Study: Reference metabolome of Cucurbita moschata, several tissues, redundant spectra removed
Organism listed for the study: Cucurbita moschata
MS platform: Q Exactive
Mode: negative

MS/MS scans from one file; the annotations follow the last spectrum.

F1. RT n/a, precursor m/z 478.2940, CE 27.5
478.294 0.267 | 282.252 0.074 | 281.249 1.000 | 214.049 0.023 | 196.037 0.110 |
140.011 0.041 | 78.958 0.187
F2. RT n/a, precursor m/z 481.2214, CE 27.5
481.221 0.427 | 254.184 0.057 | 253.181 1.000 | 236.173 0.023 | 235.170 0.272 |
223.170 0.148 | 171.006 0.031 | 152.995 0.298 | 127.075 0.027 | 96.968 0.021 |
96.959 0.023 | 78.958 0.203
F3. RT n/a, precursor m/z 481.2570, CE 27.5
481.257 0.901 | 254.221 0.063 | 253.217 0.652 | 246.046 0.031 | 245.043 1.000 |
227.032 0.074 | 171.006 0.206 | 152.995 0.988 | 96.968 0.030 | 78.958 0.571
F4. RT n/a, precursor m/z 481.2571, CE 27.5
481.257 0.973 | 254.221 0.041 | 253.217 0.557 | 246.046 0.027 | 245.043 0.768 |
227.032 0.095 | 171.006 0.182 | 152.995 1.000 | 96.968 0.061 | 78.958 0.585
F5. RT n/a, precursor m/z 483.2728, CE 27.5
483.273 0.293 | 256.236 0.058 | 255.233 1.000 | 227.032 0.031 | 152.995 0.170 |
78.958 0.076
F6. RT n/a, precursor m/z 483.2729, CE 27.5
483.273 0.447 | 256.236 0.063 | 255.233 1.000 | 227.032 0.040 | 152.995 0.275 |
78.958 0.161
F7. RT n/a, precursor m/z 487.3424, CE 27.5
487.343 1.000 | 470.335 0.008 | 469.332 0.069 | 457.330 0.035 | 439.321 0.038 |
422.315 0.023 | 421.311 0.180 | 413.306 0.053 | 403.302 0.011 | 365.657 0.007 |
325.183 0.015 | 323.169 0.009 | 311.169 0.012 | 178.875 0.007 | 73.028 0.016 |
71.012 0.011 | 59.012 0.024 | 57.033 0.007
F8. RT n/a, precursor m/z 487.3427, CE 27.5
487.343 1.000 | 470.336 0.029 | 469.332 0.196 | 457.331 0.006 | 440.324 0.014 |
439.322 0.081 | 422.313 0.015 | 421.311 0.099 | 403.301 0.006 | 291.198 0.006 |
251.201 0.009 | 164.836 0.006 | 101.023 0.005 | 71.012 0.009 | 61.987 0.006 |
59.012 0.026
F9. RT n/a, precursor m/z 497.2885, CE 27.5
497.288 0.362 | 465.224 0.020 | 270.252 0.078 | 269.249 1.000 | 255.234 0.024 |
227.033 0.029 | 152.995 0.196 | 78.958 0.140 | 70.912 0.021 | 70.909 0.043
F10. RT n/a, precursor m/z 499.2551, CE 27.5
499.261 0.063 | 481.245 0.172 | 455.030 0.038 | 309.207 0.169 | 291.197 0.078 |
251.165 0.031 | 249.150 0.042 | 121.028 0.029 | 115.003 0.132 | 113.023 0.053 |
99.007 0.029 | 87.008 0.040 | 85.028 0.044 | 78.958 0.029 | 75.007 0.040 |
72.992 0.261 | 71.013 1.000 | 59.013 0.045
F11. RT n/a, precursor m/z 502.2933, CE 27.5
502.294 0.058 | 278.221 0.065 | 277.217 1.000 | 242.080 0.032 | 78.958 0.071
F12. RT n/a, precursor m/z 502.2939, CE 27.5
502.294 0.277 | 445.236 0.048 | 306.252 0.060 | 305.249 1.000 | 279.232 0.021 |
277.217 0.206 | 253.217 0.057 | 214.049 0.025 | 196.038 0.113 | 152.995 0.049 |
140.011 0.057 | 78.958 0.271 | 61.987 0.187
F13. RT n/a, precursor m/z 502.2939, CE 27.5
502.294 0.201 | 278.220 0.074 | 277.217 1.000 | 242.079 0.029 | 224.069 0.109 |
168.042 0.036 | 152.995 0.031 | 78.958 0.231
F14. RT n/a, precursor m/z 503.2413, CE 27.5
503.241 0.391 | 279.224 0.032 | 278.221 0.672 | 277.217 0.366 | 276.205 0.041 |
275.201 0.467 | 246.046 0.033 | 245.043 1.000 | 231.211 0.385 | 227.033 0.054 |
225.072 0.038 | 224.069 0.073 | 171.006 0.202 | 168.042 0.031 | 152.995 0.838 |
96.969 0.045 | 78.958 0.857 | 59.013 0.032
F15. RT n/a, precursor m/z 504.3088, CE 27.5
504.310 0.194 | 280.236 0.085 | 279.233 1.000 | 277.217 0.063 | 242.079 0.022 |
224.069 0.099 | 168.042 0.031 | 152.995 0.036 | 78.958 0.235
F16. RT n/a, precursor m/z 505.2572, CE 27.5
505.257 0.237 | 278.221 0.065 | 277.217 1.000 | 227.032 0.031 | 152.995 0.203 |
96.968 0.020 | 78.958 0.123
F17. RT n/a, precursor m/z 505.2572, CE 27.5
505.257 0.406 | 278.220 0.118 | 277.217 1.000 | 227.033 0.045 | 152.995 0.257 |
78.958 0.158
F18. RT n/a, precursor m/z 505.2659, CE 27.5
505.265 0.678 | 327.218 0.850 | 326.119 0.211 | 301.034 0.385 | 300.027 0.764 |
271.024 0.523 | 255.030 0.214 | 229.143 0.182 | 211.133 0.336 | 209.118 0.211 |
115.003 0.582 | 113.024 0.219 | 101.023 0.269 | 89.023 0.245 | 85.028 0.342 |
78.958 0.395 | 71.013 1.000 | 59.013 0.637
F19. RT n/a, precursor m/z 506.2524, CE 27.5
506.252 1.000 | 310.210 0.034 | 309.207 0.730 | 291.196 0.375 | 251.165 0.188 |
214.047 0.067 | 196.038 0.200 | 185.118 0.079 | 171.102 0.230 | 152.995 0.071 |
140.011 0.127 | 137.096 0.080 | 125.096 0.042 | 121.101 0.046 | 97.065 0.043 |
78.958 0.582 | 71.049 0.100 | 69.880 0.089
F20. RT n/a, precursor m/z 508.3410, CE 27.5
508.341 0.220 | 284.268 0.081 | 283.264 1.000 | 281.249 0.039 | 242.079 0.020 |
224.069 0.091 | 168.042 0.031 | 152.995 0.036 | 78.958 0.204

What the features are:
F1 (478.2940): Lipid: LPE 18:1 (C23H46NO7P, [M-H]-).
Annotated peaks: m/z 281.249 C18H33O2- (loss of C5H12NO5P); m/z 478.294 precursor
F2 (481.2214): No annotation.
F3 (481.2570): LPG 16:1, C22H43O9P, [M-H]-; lysophosphatidylglycerol by its class-specific fragments.
Annotated peaks: m/z 227.032 C6H12O7P-; m/z 253.217 C16H29O2-; m/z 481.257 precursor
F4 (481.2571): [M-H]- of LPG 16:1, C22H43O9P (rule-based lipid annotation).
Annotated peaks: m/z 227.032 C6H12O7P-; m/z 253.217 C16H29O2-; m/z 481.257 precursor
F5 (483.2728): Lipid: LPG 16:0 (C22H45O9P, [M-H]-).
Annotated peaks: m/z 255.233 C16H31O2-; m/z 483.273 precursor
F6 (483.2729): Lipid: LPG 16:0 (C22H45O9P, [M-H]-). The spectrum gives chain length, not branching or attachment site.
Annotated peaks: m/z 255.233 C16H31O2-; m/z 483.273 precursor
F7 (487.3424): Composition C30H47O5-; not identified further.
Annotated peaks: m/z 403.302 C29H39O- (loss of CH8O4); m/z 413.306 C27H41O3- (loss of C3H6O2); m/z 421.311 C29H41O2- (loss of CH6O3); m/z 487.343 precursor
F8 (487.3427): Ion C30H47O5-, likely [M-H]- of C30H48O5; structure open.
Annotated peaks: m/z 421.311 C29H41O2- (loss of CH6O3); m/z 439.322 C29H43O3- (loss of CH4O2); m/z 469.332 C30H45O4- (loss of H2O); m/z 487.343 precursor
F9 (497.2885): lysophosphatidylglycerol; LPG 17:0; C23H47O9P; [M-H]-.
Annotated peaks: m/z 269.249 C17H33O2-; m/z 497.288 precursor
F10 (499.2551): Unknown.
F11 (502.2933): Ion C25H45NO7P-, likely [M-H]- of C25H46NO7P; structure open. Class: Glycerophospholipids.
Structure candidates for C25H46NO7P [M-H]-, most likely first: CCC=CCC=CCC=CCCCCCCCC(=O)OCC(O)COP(=O)(O)OCCN(C)C: 0.43; not listed: 0.57
Annotated peaks: m/z 277.217 C18H29O2-; m/z 502.294 precursor
F12 (502.2939): lysophosphatidylethanolamine; LPE 20:3; C25H46NO7P; [M-H]-. The chain is known only by its carbons and double bonds.
Annotated peaks: m/z 277.217 C18H29O2-; m/z 305.249 C20H33O2- (loss of C5H12NO5P); m/z 445.236 C22H38O7P- (loss of C3H7N); m/z 502.294 precursor
F13 (502.2939): Ion C25H45NO7P-, likely [M-H]- of C25H46NO7P; structure open. Class: Glycerophospholipids.
Structure candidates for C25H46NO7P [M-H]-, most likely first: CCC=CCC=CCC=CCCCCCCCC(=O)OCC(O)COP(=O)(O)OCCN(C)C: 0.43; not listed: 0.57
Annotated peaks: m/z 277.217 C18H29O2-; m/z 502.294 precursor
F14 (503.2413): Fragments are those of a lysophosphatidylglycerol. Mass fits LPG 18:4, C24H41O9P, as [M-H]-.
Annotated peaks: m/z 227.033 C6H12O7P-; m/z 245.043 C6H14O8P-; m/z 275.201 C18H27O2-; m/z 277.217 C18H29O2-; m/z 503.241 precursor
F15 (504.3088): Ion C25H47NO7P-, likely [M-H]- of C25H48NO7P; structure open. Class: Glycerophospholipids.
Structure candidates for C25H48NO7P [M-H]-, most likely first: CCCCCC=CCC=CCCCCCCCC(=O)OCC(O)COP(=O)(O)OCCN(C)C (in silico): 0.13; CCCCCC=CCC=CCCCCCCCC(=O)OC(CO)COP(=O)(O)OCCN(C)C: 0.13; not listed: 0.74
Annotated peaks: m/z 279.233 C18H31O2-; m/z 504.310 precursor
F16 (505.2572): Lipid: LPG 18:3 (C24H43O9P, [M-H]-).
Annotated peaks: m/z 277.217 C18H29O2-; m/z 505.257 precursor
F17 (505.2572): lysophosphatidylglycerol; LPG 18:3; C24H43O9P; [M-H]-.
Annotated peaks: m/z 227.033 C6H12O7P-; m/z 277.217 C18H29O2-; m/z 505.257 precursor
F18 (505.2659): No annotation.
F19 (506.2524): Composition C23H41NO9P-; not identified further.
Annotated peaks: m/z 196.038 C5H11NO5P-; m/z 251.165 C15H23O3-; m/z 291.196 C18H27O3-; m/z 309.207 C18H29O4- (loss of C5H12NO5P); m/z 506.252 precursor
F20 (508.3410): Ion C25H51NO7P-, likely [M-H]- of C25H52NO7P; structure open. Class: Glycerophospholipids.
Structure candidates for C25H52NO7P [M-H]-, most likely first: CCCCCCCCCCCCCCCCCC(=O)OCC(O)COP(=O)(O)OCCN(C)C: 0.47; not listed: 0.53
Annotated peaks: m/z 283.264 C18H35O2-; m/z 508.341 precursor
